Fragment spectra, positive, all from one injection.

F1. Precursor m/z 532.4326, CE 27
81.069 → 603 C6H9+ | 93.069 → 386 C7H9+ | 95.085 → 985 C7H11+
105.069 → 353 C8H9+ | 107.085 → 1000 C8H11+ | 109.101 → 834 C8H13+
119.085 → 722 C9H11+ | 121.100 → 852 C9H13+ | 123.116 → 594 C9H15+
133.100 → 526 C10H13+ | 135.116 → 622 C10H15+ | 147.116 → 674 C11H15+
149.131 → 495 C11H17+ | 159.116 → 482 C12H15+ | 161.131 → 458 C12H17+
173.131 → 403 C13H17+ | 175.147 → 444 C13H19+ | 187.147 → 328 C14H19+
Assignment: Likely formula C33H54O4 ([M+NH4]+, ion C33H58NO4+). Class: Prenol lipids. tR 6.6 min.

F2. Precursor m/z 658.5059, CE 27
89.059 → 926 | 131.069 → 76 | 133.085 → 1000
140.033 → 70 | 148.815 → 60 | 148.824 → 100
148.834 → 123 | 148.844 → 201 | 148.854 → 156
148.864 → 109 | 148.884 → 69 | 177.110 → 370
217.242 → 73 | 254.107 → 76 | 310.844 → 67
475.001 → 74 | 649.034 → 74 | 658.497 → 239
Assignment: Not annotated. tR 6.8 min.

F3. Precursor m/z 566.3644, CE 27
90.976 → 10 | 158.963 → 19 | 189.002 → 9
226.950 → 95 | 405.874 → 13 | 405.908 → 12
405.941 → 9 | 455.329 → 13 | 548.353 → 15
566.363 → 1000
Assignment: Unknown. tR 6.8 min.

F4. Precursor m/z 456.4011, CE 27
85.028 → 263 C4H5O2+ | 227.199 → 801 C14H27O2+ | 256.262 → 1000 C16H34NO+
274.272 → 39 | 397.328 → 56 C24H45O4+ (C3H9N lost) | 456.402 → 513 C27H54NO4+ (precursor)
Assignment: Ion formula C27H54NO4+; adduct and structure open. tR 6.9 min.

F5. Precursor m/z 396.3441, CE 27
86.096 → 935 C5H12N+ | 132.101 → 1000 C6H14NO2+ | 328.832 → 34
350.339 → 31 C23H44NO+ (CH2O2 lost)
Assignment: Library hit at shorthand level: FA 18:1 amide of leucine | C24H45NO3 | [M+H]+. The chain is known only by its carbons and double bonds. tR 6.9 min.

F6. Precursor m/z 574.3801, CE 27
86.096 → 79 C5H12N+ | 104.106 → 688 C5H14NO+ | 146.981 → 191 C2H5NaO4P+
369.334 → 92 C23H45O3+ | 515.307 → 1000 C25H49NaO7P+ (C3H9N lost) | 574.379 → 184 C28H58NNaO7P+ (precursor)
Assignment: Likely formula C28H58NO7P ([M+Na]+, ion C28H58NNaO7P+). Class: Glycerophospholipids. tR 7.2 min.

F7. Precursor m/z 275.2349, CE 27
81.069 → 647 C6H9+ (C13H22O lost) | 95.085 → 635 C7H11+ (C12H20O lost) | 107.085 → 478 C8H11+ (C11H20O lost)
109.100 → 830 C8H13+ (C11H18O lost) | 119.085 → 626 C9H11+ (C10H20O lost) | 121.100 → 888 C9H13+ (C10H18O lost)
123.116 → 748 C9H15+ (C10H16O lost) | 135.116 → 827 C10H15+ (C9H16O lost) | 147.116 → 509 C11H15+ (C8H16O lost)
149.131 → 755 C11H17+ (C8H14O lost) | 159.116 → 458 C12H15+ (C7H16O lost) | 161.131 → 704 C12H17+ (C7H14O lost)
163.147 → 527 C12H19+ (C7H12O lost) | 175.147 → 634 C13H19+ (C6H12O lost) | 187.147 → 719 C14H19+ (C5H12O lost)
201.162 → 421 C15H21+ (C4H10O lost) | 257.225 → 1000 C19H29+ (H2O lost) | 275.235 → 605 C19H31O+ (precursor)
Assignment: Ion formula C19H31O+; adduct and structure open. tR 7.3 min.

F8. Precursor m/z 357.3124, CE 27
81.069 → 248 C6H9+ | 93.069 → 96 C7H9+ | 95.085 → 299 C7H11+
107.085 → 176 C8H11+ | 109.101 → 1000 C8H13+ | 119.085 → 111 C9H11+
121.100 → 248 C9H13+ | 123.116 → 201 C9H15+ | 127.111 → 298 C8H15O+
133.100 → 119 C10H13+ | 135.116 → 198 C10H15+ | 147.116 → 134 C11H15+
149.132 → 193 C11H17+ | 159.116 → 105 C12H15+ (C13H26O lost) | 161.131 → 122 C12H17+ (C13H24O lost)
163.147 → 113 C12H19+ (C13H22O lost) | 339.302 → 97 C25H39+ (H2O lost) | 357.313 → 229 C25H41O+ (precursor)
Assignment: Ion formula C25H41O+; adduct and structure open. tR 7.3 min.

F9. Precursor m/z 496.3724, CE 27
75.044 → 444 C3H7O2+ | 85.101 → 235 C6H13+ | 89.059 → 933
98.983 → 278 H4O4P+ | 133.085 → 1000 | 142.025 → 190 C2H9NO4P+
155.009 → 353 C3H8O5P+ | 173.020 → 264 C3H10O6P+ | 177.111 → 225
184.072 → 245 C5H15NO4P+ | 195.122 → 114 | 239.147 → 115
283.173 → 917 | 324.352 → 137 | 355.355 → 264 C23H47O2+ (C2H8NO4P lost)
453.330 → 499 C23H50O6P+ (C2H5N lost) | 478.358 → 155 | 496.365 → 188
Assignment: Ion formula C25H55NO6P+; adduct and structure open. Class: Glycerophospholipids. tR 7.8 min.

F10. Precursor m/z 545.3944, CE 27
131.063 → 46 C5H11N2S+ | 132.047 → 79 C5H10NOS+ | 148.841 → 47
148.852 → 31 | 149.073 → 439 C5H13N2OS+ | 261.124 → 96
267.266 → 66 C18H35O+ | 296.292 → 53 C19H38NO+ | 338.279 → 31
338.303 → 1000 C21H40NO2+ | 415.332 → 791 | 527.384 → 625 C29H55N2O4S+ (H2O lost)
Assignment: Likely formula C29H56N2O5S ([M+H]+, ion C29H57N2O5S+). Class: Fatty Acyls. tR 8.0 min.
Chance of each structure for C29H56N2O5S [M+H]+: CCCCCCCCCCCCCCCCCC(=O)SCCNC(=O)CCNC(=O)C(O)C(C)(C)CO (in silico): 0.17; none of these: 0.83

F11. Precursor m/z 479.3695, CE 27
85.101 → 438 C6H13+ | 89.059 → 496 | 148.842 → 199
151.074 → 414 C9H11O2+ | 153.054 → 876 C8H9O3+ | 165.090 → 402 C10H13O2+
177.090 → 184 C11H13O2+ | 179.105 → 225 C11H15O2+ | 205.121 → 166 C13H17O2+
209.115 → 120 C12H17O3+ | 223.131 → 134 C13H19O3+ | 237.147 → 152 C14H21O3+
251.162 → 138 C15H23O3+ | 265.178 → 132 C16H25O3+ | 279.193 → 201 C17H27O3+
293.209 → 176 C18H29O3+ (C11H22O2 lost) | 321.240 → 127 C20H33O3+ (C9H18O2 lost) | 419.349 → 1000 C27H47O3+ (C2H4O2 lost)
Assignment: Likely formula C29H50O5 ([M+H]+, ion C29H51O5+). tR 8.0 min.

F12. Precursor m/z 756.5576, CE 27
81.070 → 104 C6H9+ | 93.069 → 120 C7H9+ | 109.100 → 114 C8H13+
121.100 → 134 C9H13+ | 125.095 → 98 C8H13O+ | 133.100 → 89 C10H13+
135.116 → 130 C10H15+ | 149.131 → 179 C11H17+ | 155.105 → 122 C9H15O2+
161.131 → 82 C12H17+ | 173.116 → 180 C9H17O3+ | 184.072 → 1000 C5H15NO4P+
195.136 → 391 C12H19O2+ | 213.147 → 130 C12H21O3+ | 265.251 → 113 C18H33O+
277.214 → 500 C18H29O2+ | 295.223 → 286 C18H31O3+ | 597.484 → 120
Assignment: phosphatidylcholine; PC 34:3; C42H78NO8P; [M+H]+. tR 8.2 min.

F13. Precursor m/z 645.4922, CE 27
184.072 → 1000 C5H15NO4P+
Assignment: Lipid SM 30:2;O2 (C35H69N2O6P, [M+H]+); chains and positions are not fixed. tR 8.2 min.

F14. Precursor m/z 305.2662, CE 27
85.100 → 115 C6H13+ | 87.043 → 54 C4H7O2+ | 89.059 → 1000
92.916 → 31 | 109.086 → 32 | 146.058 → 39
168.998 → 80 | 207.825 → 35 | 211.800 → 32
256.274 → 35
Assignment: Likely formula C17H36O4 ([M+H]+, ion C17H37O4+). tR 8.3 min.
Chance of each structure for C17H36O4 [M+H]+: CCCCCCCCCCOCCOCCOCC(C)O (in silico): 0.17; CCCCCCCCCCOCCOCCOCCCO (in silico): 0.03; none of these: 0.80

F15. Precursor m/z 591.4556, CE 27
317.206 → 21 C18H30NaO3+ | 335.217 → 195 C18H32NaO4+ | 573.444 → 11 C34H62NaO5+ (H2O lost)
591.455 → 1000 C34H64NaO6+ (precursor)
Assignment: Likely formula C34H64O6 ([M+Na]+, ion C34H64NaO6+). Class: Fatty Acyls. This ion alone may not settle the call. tR 8.4 min.

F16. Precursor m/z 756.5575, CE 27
81.069 → 89 C6H9+ | 95.085 → 84 C7H11+ | 97.028 → 77 C5H5O2+
109.100 → 184 C8H13+ | 121.100 → 95 C9H13+ | 135.116 → 73 C10H15+
148.847 → 107 | 149.132 → 61 C11H17+ | 155.105 → 366 C9H15O2+
161.131 → 62 C12H17+ | 173.116 → 464 C9H17O3+ | 184.072 → 1000 C5H15NO4P+
189.111 → 68 C9H17O4+ | 195.137 → 107 C12H19O2+ | 265.250 → 166 C18H33O+
277.214 → 436 C18H29O2+ | 295.224 → 206 C18H31O3+ | 615.494 → 264 C39H67O5+ (C3H12NO3P lost)
Assignment: Lipid: PC 34:3 (C42H78NO8P, [M+H]+). tR 8.5 min.

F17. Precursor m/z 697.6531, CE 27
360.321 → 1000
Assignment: Ion formula C44H86N2NaO2+; adduct and structure open. This ion alone may not settle the call. tR 8.6 min.

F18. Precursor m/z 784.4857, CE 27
81.069 → 62 C6H9+ | 91.054 → 119 C7H7+ | 93.069 → 100 C7H9+
95.085 → 81 C7H11+ | 105.069 → 81 C8H9+ | 107.085 → 64 C8H11+
117.069 → 97 C9H9+ | 119.085 → 113 C9H11+ | 121.100 → 58 C9H13+
131.085 → 143 C10H11+ | 133.100 → 70 C10H13+ | 145.100 → 89 C11H13+
159.116 → 84 C12H15+ | 184.072 → 1000 C5H15NO4P+ | 201.162 → 88 C15H21+
328.261 → 57 C22H34NO+ | 359.255 → 337 C23H35O3+ | 643.467 → 421 C43H63O4+ (C2H8NO4P lost)
Assignment: Ion formula C45H71NO8P+; adduct and structure open. Class: Glycerophospholipids. tR 8.9 min.

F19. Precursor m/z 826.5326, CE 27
86.096 → 43 C5H12N+ | 184.072 → 1000 C5H15NO4P+
Assignment: Lipid PC 40:10 (C48H76NO8P, [M+H]+); chains and positions are not fixed. tR 8.9 min.

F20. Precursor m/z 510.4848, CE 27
103.022 → 11 | 111.112 → 10 | 148.820 → 14
148.842 → 21 | 148.851 → 25 | 148.862 → 11
184.003 → 9 | 199.167 → 13 C12H23O2+ | 228.230 → 225 C14H30NO+
254.246 → 51 C16H32NO+ | 255.229 → 10 C16H31O2+ | 256.261 → 28 C16H34NO+
281.245 → 24 C18H33O2+ | 283.261 → 33 C18H35O2+ | 309.276 → 135 C20H37O2+
350.937 → 11 | 382.181 → 12 | 510.484 → 1000 C32H64NO3+ (precursor)
Assignment: Ion formula C32H64NO3+; adduct and structure open. tR 9.0 min.

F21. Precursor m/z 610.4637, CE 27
83.085 → 31 | 95.085 → 40 C7H11+ | 97.101 → 59 C7H13+
109.100 → 44 C8H13+ | 111.116 → 46 C8H15+ | 125.132 → 35
133.100 → 35 | 151.111 → 35 | 155.106 → 34
165.090 → 1000 C10H13O2+ | 173.116 → 30 | 275.198 → 191 C18H27O2+
277.214 → 53 C18H29O2+ | 293.209 → 274 C18H29O3+ | 295.225 → 47 C18H31O3+
431.385 → 535 C29H51O2+ (C6H13NO5 lost) | 592.561 → 42
Assignment: Likely formula C35H60O7 ([M+NH4]+, ion C35H64NO7+). Class: Prenol lipids. tR 9.2 min.
Chance of each structure for C35H60O7 [M+NH4]+: Cc1c(C)c2c(c(C)c1OC1OC(CO)C(O)C(O)C1O)CCC(C)(CCCC(C)CCCC(C)CCCC(C)C)O2: 0.47; Cc1c(C)c2c(c(C)c1OC1OC(C(O)CO)C(O)C1O)CCC(C)(CCCC(C)CCCC(C)CCCC(C)C)O2: 0.10; Cc1cc(COC2OC(CO)C(O)C(O)C2O)c(C)c2c1CCC(C)(CCCC(C)CCCC(C)CCCC(C)C)O2: 0.07; Cc1c(C)c2c(c(C)c1OC(=O)OCC(CO)(CO)CO)CCC(C)(CCCC(C)CCCC(C)CCCC(C)C)O2: 0.05; Cc1c(C)c2c(c(C)c1OC(=O)OCC(O)C(C)(O)CO)CCC(C)(CCCC(C)CCCC(C)CCCC(C)C)O2: 0.03; none of these: 0.28

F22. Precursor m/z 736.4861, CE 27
81.069 → 41 C6H9+ | 93.069 → 32 | 95.085 → 56 C7H11+
105.069 → 30 | 107.085 → 43 C8H11+ | 109.100 → 33
121.100 → 73 C9H13+ | 133.100 → 35 | 135.116 → 47 C10H15+
261.219 → 41 C18H29O+ | 304.262 → 30 | 335.255 → 33
547.468 → 74 C35H63O4+ (C6H8NO4P lost) | 595.468 → 1000 C39H63O4+ (C2H8NO4P lost)
Assignment: Ion formula C41H71NO8P+; adduct and structure open. Class: Glycerophospholipids. tR 9.2 min.

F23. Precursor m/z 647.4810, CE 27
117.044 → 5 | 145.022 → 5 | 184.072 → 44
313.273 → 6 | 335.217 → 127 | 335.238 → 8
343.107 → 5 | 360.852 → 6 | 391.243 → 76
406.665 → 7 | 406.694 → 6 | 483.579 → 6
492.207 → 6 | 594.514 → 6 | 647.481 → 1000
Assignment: Not annotated. tR 9.6 min.

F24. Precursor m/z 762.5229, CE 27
81.069 → 50 C6H9+ | 93.069 → 40 C7H9+ | 95.085 → 61 C7H11+
109.101 → 40 C8H13+ | 121.100 → 55 C9H13+ | 135.116 → 32
184.072 → 226 C5H15NO4P+ | 335.256 → 39 | 337.271 → 170 C21H37O3+
573.483 → 1000 C37H65O4+ (C3H12NO6P lost) | 621.483 → 238 C34H70O7P+ (C6H7NO3 lost)
Assignment: Ion formula C40H77NO10P+; adduct and structure open. Class: Glycerophospholipids. tR 9.6 min.

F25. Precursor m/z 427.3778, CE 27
121.100 → 128 C9H13+ | 139.111 → 321 C9H15O+ | 149.095 → 35
157.121 → 31 | 185.116 → 366 C10H17O3+ | 203.126 → 1000 C10H19O4+
410.404 → 43
Assignment: Likely formula C26H50O4 ([M+H]+, ion C26H51O4+). Class: Fatty Acyls. tR 9.8 min.
Chance of each structure for C26H50O4 [M+H]+: bis (2ethylhexyl) sebacate, CCCCC(CC)COC(=O)CCCCCCCCC(=O)OCC(CC)CCCC: 0.23; Dioctyl sebacate, CCCCCCCCOC(=O)CCCCCCCCC(=O)OCCCCCCCC: 0.09; 10-O-(2-ethylhexyl) 1-O-octyl decanedioate, CCCCCCCCOC(=O)CCCCCCCCC(=O)OCC(CC)CCCC: 0.05; bis(6-methylheptyl) decanedioate, CC(C)CCCCCOC(=O)CCCCCCCCC(=O)OCCCCCC(C)C: 0.04; none of these: 0.59

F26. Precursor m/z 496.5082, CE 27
89.059 → 22 | 133.085 → 23 | 212.236 → 518 C14H30N+
230.246 → 113 C14H32NO+ | 240.267 → 206 C16H34N+ | 258.277 → 46 C16H36NO+
268.298 → 21 | 283.173 → 19 | 283.261 → 108 C18H35O2+
311.292 → 260 C20H39O2+ (C12H27N lost) | 496.505 → 1000 C32H66NO2+ (precursor)
Assignment: Tentative composition C32H66NO2+. Class: Fatty Acyls. tR 9.9 min.

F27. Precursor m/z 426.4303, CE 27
409.401 → 1000 C27H53O2+ (NH3 lost)
Assignment: Ion formula C27H56NO2+; adduct and structure open. tR 10.0 min.

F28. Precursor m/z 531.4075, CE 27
83.085 → 32 | 85.101 → 105 C6H13+ | 97.101 → 74 C7H13+
105.000 → 1000 C3H5O2S+ | 111.116 → 75 C8H15+ | 123.010 → 70 C3H7O3S+
345.207 → 123 C18H33O4S+ (C12H26O lost)
Assignment: Likely formula C30H58O5S ([M+H]+, ion C30H59O5S+). Class: Carboxylic acids and derivatives. tR 10.0 min.
Chance of each structure for C30H58O5S [M+H]+: Didodecyl 3,3'-sulphinylbispropionate, CCCCCCCCCCCCOC(=O)CC[S+]([O-])CCC(=O)OCCCCCCCCCCCC: 0.44; CCCCCCCCCCCCOC(=O)CCSCCC(=O)OCCCCCCC(O)CCCCC: 0.04; CCCCCCCCCCCCOC(=O)CCSCC(O)C(=O)OCCCCCCCCCCCC: 0.03; CCCCCCCCCCCCOC(=O)CCSCCC(=O)OCCCCCCCCCCCCO (in silico): 0.03; none of these: 0.46

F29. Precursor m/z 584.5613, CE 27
89.059 → 8 | 133.085 → 8 | 256.262 → 111 C16H34NO+
284.293 → 50 C18H38NO+ | 311.292 → 10 C20H39O2+ | 312.324 → 9 C20H42NO+
566.546 → 22 C36H72NO3+ (H2O lost) | 584.557 → 1000 C36H74NO4+ (precursor)
Assignment: Ion formula C36H74NO4+; adduct and structure open. Class: Sphingolipids. tR 10.1 min.

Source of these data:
Organism: Helicoverpa armigera
Acquired on: Thermo Fusion Tribrid Orbitrap
Study design: Helicoverpa armigera larvae were fed an artificial diet with or without a recombinant Capsicum annuum protease inhibitor (rCanPI-7). Whole larvae were sampled at early, mid and late response times for lipidomics to study metabolic and lipid adaptation to dietary protease inhibitor stress.
Run details: medium: artificial diet; treatment: artificial diet (control); method: positive mode; time: late response (48 h); material: whole larvae
Dataset: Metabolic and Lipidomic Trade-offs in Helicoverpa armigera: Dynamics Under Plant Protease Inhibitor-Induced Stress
